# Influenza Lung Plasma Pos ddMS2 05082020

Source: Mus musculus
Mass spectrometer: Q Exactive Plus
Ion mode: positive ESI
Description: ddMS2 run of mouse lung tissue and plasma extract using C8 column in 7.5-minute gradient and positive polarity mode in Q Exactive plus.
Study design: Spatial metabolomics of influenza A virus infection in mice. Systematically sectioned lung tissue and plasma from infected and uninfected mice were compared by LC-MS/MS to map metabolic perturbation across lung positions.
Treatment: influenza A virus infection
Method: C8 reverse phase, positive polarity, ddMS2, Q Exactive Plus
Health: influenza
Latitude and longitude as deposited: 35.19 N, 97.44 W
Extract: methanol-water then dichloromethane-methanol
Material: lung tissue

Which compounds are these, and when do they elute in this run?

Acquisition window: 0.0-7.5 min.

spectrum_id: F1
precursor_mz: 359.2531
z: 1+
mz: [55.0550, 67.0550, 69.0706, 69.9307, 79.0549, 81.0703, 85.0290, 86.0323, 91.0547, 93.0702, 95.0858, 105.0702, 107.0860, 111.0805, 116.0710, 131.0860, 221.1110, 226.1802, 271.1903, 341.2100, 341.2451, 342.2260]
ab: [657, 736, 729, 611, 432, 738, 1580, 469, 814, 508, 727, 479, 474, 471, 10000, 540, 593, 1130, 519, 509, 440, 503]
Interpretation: Ion C18H35N2O5+, likely [M+H]+ of C18H34N2O5; structure open. tR 2.57 min.
Assigned peaks: 341.2451 C18H33N2O4+; 271.1903 C15H27O4+; 226.1802 C13H24NO2+; 131.0860 C10H11+; 116.0710 C5H10NO2+; 111.0805 C7H11O+; 107.0860 C8H11+; 105.0702 C8H9+; 95.0858 C7H11+; 93.0702 C7H9+; 91.0547 C7H7+; 85.0290 C4H5O2+; 81.0703 C6H9+; 79.0549 C6H7+; 69.0706 C5H9+; 67.0550 C5H7+; 55.0550 C4H7+
Possible structures for C18H34N2O5 [M+H]+ (probability): NCCCC(NC(=O)CCCCCCCCCCCC(=O)O)C(=O)O (in silico) (0.19); not listed (0.81)

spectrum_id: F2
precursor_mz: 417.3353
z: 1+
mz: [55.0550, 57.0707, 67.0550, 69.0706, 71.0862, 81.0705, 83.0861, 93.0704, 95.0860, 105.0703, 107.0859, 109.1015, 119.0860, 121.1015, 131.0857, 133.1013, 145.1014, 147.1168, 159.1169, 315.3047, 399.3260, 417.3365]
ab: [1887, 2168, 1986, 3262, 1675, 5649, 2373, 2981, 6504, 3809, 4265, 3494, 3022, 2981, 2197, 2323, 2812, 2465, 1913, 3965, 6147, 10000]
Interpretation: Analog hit: 7alpha-Hydroxycholesterol | CC(C)CCCC(C)C1CCC2C3C(O)C=C4CC(O)CCC4(C)C3CCC12C | [M+H-H2O]+ | delta +31.9898 | +O2. Ion formula C27H45O3+. Reads as two more oxygens. The formula is firmer than the structure. tR 3.29 min.
Assigned peaks: 417.3365 C27H45O3+ precursor; 399.3260 C27H43O2+; 159.1169 C12H15+; 147.1168 C11H15+; 145.1014 C11H13+; 133.1013 C10H13+; 131.0857 C10H11+; 121.1015 C9H13+; 119.0860 C9H11+; 109.1015 C8H13+; 107.0859 C8H11+; 105.0703 C8H9+; 95.0860 C7H11+; 93.0704 C7H9+; 83.0861 C6H11+; 81.0705 C6H9+; 71.0862 C5H11+; 69.0706 C5H9+; 67.0550 C5H7+; 57.0707 C4H9+; 55.0550 C4H7+

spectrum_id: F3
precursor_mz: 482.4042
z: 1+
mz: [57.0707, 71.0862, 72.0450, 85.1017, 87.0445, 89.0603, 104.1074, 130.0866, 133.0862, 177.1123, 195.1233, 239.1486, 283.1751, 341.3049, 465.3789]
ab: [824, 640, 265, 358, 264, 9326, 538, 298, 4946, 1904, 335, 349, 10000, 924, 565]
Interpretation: Ion C25H56NO7+, likely [M+NH4]+ of C25H52O7; structure open. Likely class: Organooxygen compounds. tR 3.18 min.
Assigned peaks: 465.3789 C25H53O7+; 283.1751 C12H27O7+; 71.0862 C5H11+; 57.0707 C4H9+
Possible structures for C25H52O7 [M+NH4]+ (probability): CCCCCCCCCCCCCOCCOCCOCCOCCOCCOCCO (0.28); CCCCCCCCCCCC(C)OCCOCCOCCOCCOCCOCCO (in silico) (0.06); not listed (0.66)

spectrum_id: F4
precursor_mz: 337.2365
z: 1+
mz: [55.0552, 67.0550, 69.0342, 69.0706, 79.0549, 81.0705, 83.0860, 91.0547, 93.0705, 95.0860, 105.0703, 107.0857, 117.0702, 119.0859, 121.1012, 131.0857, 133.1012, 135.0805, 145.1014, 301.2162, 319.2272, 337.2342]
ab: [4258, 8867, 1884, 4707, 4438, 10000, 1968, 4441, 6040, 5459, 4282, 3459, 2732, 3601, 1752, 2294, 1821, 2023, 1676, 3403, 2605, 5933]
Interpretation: [M+H-H2O]+ of C20H34O5. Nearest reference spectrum alprostadil, CCCCCC(O)C=CC1C(O)CC(=O)C1CCCCCCC(=O)O; the fit is partial, so an isomer is as likely. Class: Lipids and lipid-like molecules > Fatty Acyls. tR 2.97 min.
Assigned peaks: 319.2272 C20H31O3+; 301.2162 C20H29O2+; 145.1014 C11H13+; 133.1012 C10H13+; 131.0857 C10H11+; 121.1012 C9H13+; 119.0859 C9H11+; 117.0702 C9H9+; 107.0857 C8H11+; 105.0703 C8H9+; 95.0860 C7H11+; 93.0705 C7H9+; 91.0547 C7H7+; 83.0860 C6H11+; 81.0705 C6H9+; 79.0549 C6H7+; 69.0706 C5H9+; 67.0550 C5H7+; 55.0552 C4H7+

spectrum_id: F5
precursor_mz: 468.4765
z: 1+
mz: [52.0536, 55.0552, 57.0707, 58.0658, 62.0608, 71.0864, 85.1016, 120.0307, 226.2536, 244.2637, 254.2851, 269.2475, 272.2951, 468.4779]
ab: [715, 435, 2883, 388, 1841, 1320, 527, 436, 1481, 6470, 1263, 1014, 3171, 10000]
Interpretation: Ion formula probably C30H62NO2+. tR 4.19 min.
Assigned peaks: 468.4779 C30H62NO2+ precursor; 272.2951 C17H38NO+; 269.2475 C17H33O2+; 254.2851 C17H36N+; 244.2637 C15H34NO+; 226.2536 C15H32N+; 85.1016 C6H13+; 71.0864 C5H11+; 62.0608 C2H8NO+; 58.0658 C3H8N+; 57.0707 C4H9+; 55.0552 C4H7+
Possible structures for C30H61NO2 [M+H]+ (probability): NAE 28:0, CCCCCCCCCCCCCCCCCCCCCCCCCCCC(=O)NCCO (0.18); not listed (0.82)

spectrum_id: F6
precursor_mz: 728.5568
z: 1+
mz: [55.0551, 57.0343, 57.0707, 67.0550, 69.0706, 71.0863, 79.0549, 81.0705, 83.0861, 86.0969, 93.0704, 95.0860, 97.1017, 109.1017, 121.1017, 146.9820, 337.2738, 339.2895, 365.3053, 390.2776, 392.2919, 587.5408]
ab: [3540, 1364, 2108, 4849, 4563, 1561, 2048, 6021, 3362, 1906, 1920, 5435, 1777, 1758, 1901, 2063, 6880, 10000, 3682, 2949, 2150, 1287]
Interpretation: Ion C41H79NO7P+, likely [M+H]+ of C41H78NO7P; structure open. Likely class: Glycerophospholipids. tR 4.30 min.
Assigned peaks: 587.5408 C39H71O3+; 392.2919 C24H40O4+•; 390.2776 C20H41NO4P+; 365.3053 C23H41O3+; 339.2895 C21H39O3+; 337.2738 C21H37O3+; 121.1017 C9H13+; 109.1017 C8H13+; 97.1017 C7H13+; 95.0860 C7H11+; 93.0704 C7H9+; 86.0969 C5H12N+; 83.0861 C6H11+; 81.0705 C6H9+; 79.0549 C6H7+; 71.0863 C5H11+; 69.0706 C5H9+; 67.0550 C5H7+; 57.0707 C4H9+; 57.0343 C3H5O+; 55.0551 C4H7+

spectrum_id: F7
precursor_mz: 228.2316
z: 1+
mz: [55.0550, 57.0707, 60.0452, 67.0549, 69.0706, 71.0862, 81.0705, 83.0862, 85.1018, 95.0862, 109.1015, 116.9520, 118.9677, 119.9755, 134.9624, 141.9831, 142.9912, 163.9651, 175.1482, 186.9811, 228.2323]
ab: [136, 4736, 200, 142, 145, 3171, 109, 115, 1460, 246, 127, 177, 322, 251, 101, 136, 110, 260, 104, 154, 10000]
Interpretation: Composition C14H30NO+; not identified further. tR 3.12 min.
Assigned peaks: 228.2323 C14H30NO+ precursor; 95.0862 C7H11+; 85.1018 C6H13+; 71.0862 C5H11+; 60.0452 C2H6NO+; 57.0707 C4H9+

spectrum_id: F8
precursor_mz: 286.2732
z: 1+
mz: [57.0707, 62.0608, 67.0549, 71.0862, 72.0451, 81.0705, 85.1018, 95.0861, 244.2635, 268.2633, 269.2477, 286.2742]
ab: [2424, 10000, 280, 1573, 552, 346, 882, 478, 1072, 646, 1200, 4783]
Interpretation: C17H35NO2, seen as [M+H]+. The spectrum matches Pentadecanoyl Ethanolamide, C(CCCCCCCCCCC)CCC(=O)NCCO (MSI level 2). Branching and double-bond position are not determined by this spectrum. tR 3.08 min.
Assigned peaks: 286.2742 C17H36NO2+ precursor; 95.0861 C7H11+; 85.1018 C6H13+; 81.0705 C6H9+; 71.0862 C5H11+; 67.0549 C5H7+; 62.0608 C2H8NO+; 57.0707 C4H9+

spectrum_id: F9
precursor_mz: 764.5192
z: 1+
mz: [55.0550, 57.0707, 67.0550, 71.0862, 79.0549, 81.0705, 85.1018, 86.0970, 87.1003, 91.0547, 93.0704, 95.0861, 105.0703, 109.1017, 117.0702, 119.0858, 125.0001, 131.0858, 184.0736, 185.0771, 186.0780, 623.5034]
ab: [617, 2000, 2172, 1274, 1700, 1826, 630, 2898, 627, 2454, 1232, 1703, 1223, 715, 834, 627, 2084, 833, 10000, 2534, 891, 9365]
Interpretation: Composition C43H75NO8P+; not identified further. Likely class: Glycerophospholipids. tR 3.73 min.
Assigned peaks: 184.0736 C5H15NO4P+; 131.0858 C10H11+; 125.0001 C2H6O4P+; 119.0858 C9H11+; 117.0702 C9H9+; 109.1017 C8H13+; 105.0703 C8H9+; 95.0861 C7H11+; 93.0704 C7H9+; 91.0547 C7H7+; 86.0970 C5H12N+; 85.1018 C6H13+; 81.0705 C6H9+; 79.0549 C6H7+; 71.0862 C5H11+; 67.0550 C5H7+; 57.0707 C4H9+; 55.0550 C4H7+
